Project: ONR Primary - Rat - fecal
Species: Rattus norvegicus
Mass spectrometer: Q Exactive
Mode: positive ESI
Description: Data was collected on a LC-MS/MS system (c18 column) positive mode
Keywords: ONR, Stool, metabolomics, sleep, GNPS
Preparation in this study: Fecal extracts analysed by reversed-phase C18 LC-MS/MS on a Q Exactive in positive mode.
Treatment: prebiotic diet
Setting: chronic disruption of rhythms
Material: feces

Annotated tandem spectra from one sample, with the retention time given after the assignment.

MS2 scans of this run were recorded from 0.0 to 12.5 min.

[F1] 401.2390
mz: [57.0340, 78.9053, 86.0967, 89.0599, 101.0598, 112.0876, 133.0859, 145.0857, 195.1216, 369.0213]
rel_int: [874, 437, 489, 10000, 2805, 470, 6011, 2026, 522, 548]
Ion C17H37O10+, likely [M+H]+ of C17H36O10; structure open. (p = 0.98). RT 2.3 min.
Structure candidates for C17H36O10 [M+H]+, most likely first: 8% OCCOCCOCCOCCOCC(O)COCCOCCOCCO (in silico) | 3% OCCOCCOCCOCCOCC(CO)OCCOCCOCCO (in silico) | 89% other
Peak formulas, by exact mass: 145.0857 = C7H13O3+ | 133.0859 = C6H13O3+ | 101.0598 = C5H9O2+ | 89.0599 = C4H9O2+ | 57.0340 = C3H5O+

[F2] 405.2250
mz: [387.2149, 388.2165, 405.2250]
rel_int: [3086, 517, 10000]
Composition C21H34NaO6+; not identified further. (p = 0.95). RT 2.4 min.
Structure candidates for C21H34O6 [M+Na]+, most likely first: 13% Bicycloalternarene A, CC(C)=CCCC(C)(O)C(O)CCC(C)(O)C1CC2=C(CCC(O)C2=O)O1 | 4% Bicycloalternarene B, CC(=CCCC(C)(O)C1CC2=C(CCC(O)C2=O)O1)CCC(O)C(C)(C)O | 83% other
Peak formulas, by exact mass: 405.2250 = C21H34NaO6+ (precursor) | 387.2149 = C21H32NaO5+ loss of H2O

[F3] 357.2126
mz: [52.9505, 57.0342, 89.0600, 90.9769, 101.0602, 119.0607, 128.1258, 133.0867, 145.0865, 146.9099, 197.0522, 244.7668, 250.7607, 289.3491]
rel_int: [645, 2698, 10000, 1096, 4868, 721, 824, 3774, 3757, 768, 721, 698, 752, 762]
Ion C15H33O9+, likely [M+H]+ of C15H32O9; structure open. (p = 0.96). RT 2.1 min.
Structure candidates for C15H32O9 [M+H]+, most likely first: 15% 1,3-bis[2-[2-(2-hydroxyethoxy)ethoxy]ethoxy]propan-2-ol, OCCOCCOCCOCC(O)COCCOCCOCCO | 85% other
Peak formulas, by exact mass: 145.0865 = C7H13O3+ | 133.0867 = C6H13O3+ | 101.0602 = C5H9O2+ | 89.0600 = C4H9O2+ | 57.0342 = C3H5O+

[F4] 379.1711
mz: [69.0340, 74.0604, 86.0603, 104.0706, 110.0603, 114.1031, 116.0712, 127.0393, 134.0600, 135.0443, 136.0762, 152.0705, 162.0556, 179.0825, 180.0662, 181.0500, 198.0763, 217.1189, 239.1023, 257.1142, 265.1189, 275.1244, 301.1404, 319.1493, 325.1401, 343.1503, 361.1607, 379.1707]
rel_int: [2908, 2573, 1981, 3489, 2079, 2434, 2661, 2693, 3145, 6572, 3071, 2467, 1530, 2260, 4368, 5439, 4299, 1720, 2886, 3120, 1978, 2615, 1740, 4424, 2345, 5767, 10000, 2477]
Composition C15H27N2O9+; not identified further. (p = 0.91). RT 0.3 min.
Structure candidates for C15H26N2O9 [M+H]+, most likely first: 5% CC(=O)NC(C(O)CC(=O)C(=O)O)C(O)C(NC(=O)CC(C)O)C(C)O | 4% CC(=O)NC(C(C)O)C1OC(O)(C(=O)O)CC(O)C1NC(=O)CC(C)O | 3% CC(=O)NC(C(C)O)C1OC(O)(C(=O)O)CC(O)C1NC(=O)CCCO | 3% CC(=O)NC1C(O)CC(O)(C(=O)O)OC1C(NC(=O)CCCO)C(C)O | 85% other
Peak formulas, by exact mass: 379.1707 = C15H27N2O9+ (precursor) | 361.1607 = C15H25N2O8+ loss of H2O | 343.1503 = C15H23N2O7+ loss of 2 H2O | 325.1401 = C15H21N2O6+ loss of 3 H2O | 319.1493 = C13H23N2O7+ loss of C2H4O2 | 301.1404 = C13H21N2O6+ loss of C2H6O3 | 275.1244 = C11H19N2O6+ | 265.1189 = C13H17N2O4+ | 257.1142 = C11H17N2O5+ | 217.1189 = C9H17N2O4+ | 198.0763 = C9H12NO4+ | 181.0500 = C9H9O4+ | 180.0662 = C9H10NO3+ | 179.0825 = C9H11N2O2+ | 162.0556 = C9H8NO2+ | 152.0705 = C8H10NO2+ | 136.0762 = C8H10NO+ | 135.0443 = C8H7O2+ | 134.0600 = C8H8NO+ | 127.0393 = C6H7O3+ | 116.0712 = C5H10NO2+ | 110.0603 = C6H8NO+ | 104.0706 = C4H10NO2+ | 86.0603 = C4H8NO+ | 74.0604 = C3H8NO+ | 69.0340 = C4H5O+

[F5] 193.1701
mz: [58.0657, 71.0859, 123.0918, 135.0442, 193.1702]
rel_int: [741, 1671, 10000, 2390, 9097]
Best ion formula, uncertain: C12H21N2+. (p = 0.88). RT 2.3 min.
Peak formulas, by exact mass: 193.1702 = C12H21N2+ (precursor) | 123.0918 = C7H11N2+ loss of C5H10 | 71.0859 = C5H11+ | 58.0657 = C3H8N+
